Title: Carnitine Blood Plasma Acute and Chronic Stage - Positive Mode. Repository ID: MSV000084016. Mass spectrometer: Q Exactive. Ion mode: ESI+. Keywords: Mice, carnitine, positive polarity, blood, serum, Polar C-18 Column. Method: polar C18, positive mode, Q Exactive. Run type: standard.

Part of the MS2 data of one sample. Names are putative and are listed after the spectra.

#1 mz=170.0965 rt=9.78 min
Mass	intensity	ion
170.0964	100	precursor
93.0577	26	C6H7N+•
92.0499	18	C6H6N+ (C6H6 lost)
124.0871	4
98.0717	3
59.0611	3
83.0609	2
153.0698	2	C12H9+ (NH3 lost)
128.1435	2
65.0393	1	C5H5+ (C7H7N lost)
56.0502	1
111.0920	1
125.0710	1
69.0705	1
97.0766	1
133.0760	1
72.0814	1
84.0450	1
152.0624	1
60.0451	1
155.0733	1
70.0657	1
#2 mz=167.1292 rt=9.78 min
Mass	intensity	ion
125.0824	100	C5H9N4+ (C3H6 lost)
167.1291	35	precursor
109.0764	26	C6H9N2+ (C2H6N2 lost)
150.1026	24	C8H12N3+ (NH3 lost)
124.0871	17	C6H10N3+ (C2H5N lost)
59.0611	12	C2H7N2+ (C6H8N2 lost)
126.1027	10	C6H12N3+ (C2H3N lost)
83.0609	9	C4H7N2+ (C4H8N2 lost)
85.0766	9	C4H9N2+ (C4H6N2 lost)
70.0657	8	C4H8N+ (C4H7N3 lost)
111.0919	8	C6H11N2+ (C2H4N2 lost)
56.0502	8	C3H6N+ (C5H9N3 lost)
68.0501	8	C4H6N+ (C4H9N3 lost)
110.0840	7
112.0873	7	C5H10N3+ (C3H5N lost)
82.0656	6	C5H8N+ (C3H7N3 lost)
98.0717	6	C4H8N3+ (C4H7N lost)
97.0765	5	C5H9N2+ (C3H6N2 lost)
84.0563	5	C3H6N3+ (C5H9N lost)
126.0664	4
138.1027	4	C7H12N3+ (CH3N lost)
84.0813	4	C5H10N+ (C3H5N3 lost)
#3 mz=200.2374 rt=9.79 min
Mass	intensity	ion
200.2374	100	precursor
57.0706	17	C4H9+ (C9H21N lost)
71.0861	9	C5H11+ (C8H19N lost)
160.0741	8
159.0667	5
66.0345	4
118.0400	3
136.0507	3
133.0635	3
85.1015	3	C6H13+ (C7H17N lost)
182.1178	2
132.0557	2
81.0704	2
95.0859	1
173.0822	1
74.0970	1	C4H12N+ (C9H18 lost)
120.0558	1
88.0761	1
64.9780	1
128.9508	1
109.0398	1
#4 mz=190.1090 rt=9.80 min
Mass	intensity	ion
190.1096	100	precursor
149.0820	56	C7H9N4+ (C2H3N lost)
108.0561	23	C5H6N3+ (C4H6N2 lost)
150.0901	23	C7H10N4+•
148.0868	22	C8H10N3+ (CH2N2 lost)
67.0298	19	C3H3N2+ (C6H9N3 lost)
122.0715	17	C6H8N3+ (C3H4N2 lost)
173.0816	17
110.0717	16	C5H8N3+ (C4H4N2 lost)
163.0979	12	C8H11N4+ (HCN lost)
80.0500	11	C5H6N+ (C4H6N4 lost)
107.0606	11	C6H7N2+ (C3H5N3 lost)
81.0452	10	C4H5N2+ (C5H7N3 lost)
124.0874	6	C6H10N3+ (C3H2N2 lost)
95.0610	6	C5H7N2+ (C4H5N3 lost)
147.0671	6	C7H7N4+ (C2H5N lost)
132.0561	6	C7H6N3+ (C2H6N2 lost)
121.9666	5
111.0798	5
136.0871	5	C7H10N3+ (C2H2N2 lost)
149.0240	5
83.0610	4	C4H7N2+ (C5H5N3 lost)
#5 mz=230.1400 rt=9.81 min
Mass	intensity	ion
230.1403	100	precursor
148.0869	20	C8H10N3+ (C4H6N2 lost)
58.0659	14	C3H8N+ (C9H8N4 lost)
124.0871	12	C6H10N3+ (C6H6N2 lost)
107.0607	8	C6H7N2+ (C6H9N3 lost)
189.1134	5	C10H13N4+ (C2H3N lost)
57.0707	3	C4H9+ (C8H7N5 lost)
62.0607	3
82.0657	3	C5H8N+ (C7H8N4 lost)
149.0818	3	C7H9N4+ (C5H7N lost)
172.0870	3	C10H10N3+ (C2H6N2 lost)
66.0345	2	C4H4N+ (C8H12N4 lost)
212.2377	2
165.9629	1
121.9725	1
71.0846	1
120.9652	1
162.0132	1
188.0929	1
118.9497	1
85.1018	1
212.1649	1

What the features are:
1 (170.0965): Composition C12H12N+; not identified further. Class: Benzene and substituted derivatives. May be an in-source fragment. (p = 1.00)
2 (167.1292): Composition C8H15N4+; not identified further.
3 (200.2374): Composition C13H30N+; not identified further. Class: Organonitrogen compounds. (p = 0.97)
4 (190.1090): Composition C9H12N5+; not identified further.
5 (230.1400): Composition C12H16N5+; not identified further. (p = 1.00)
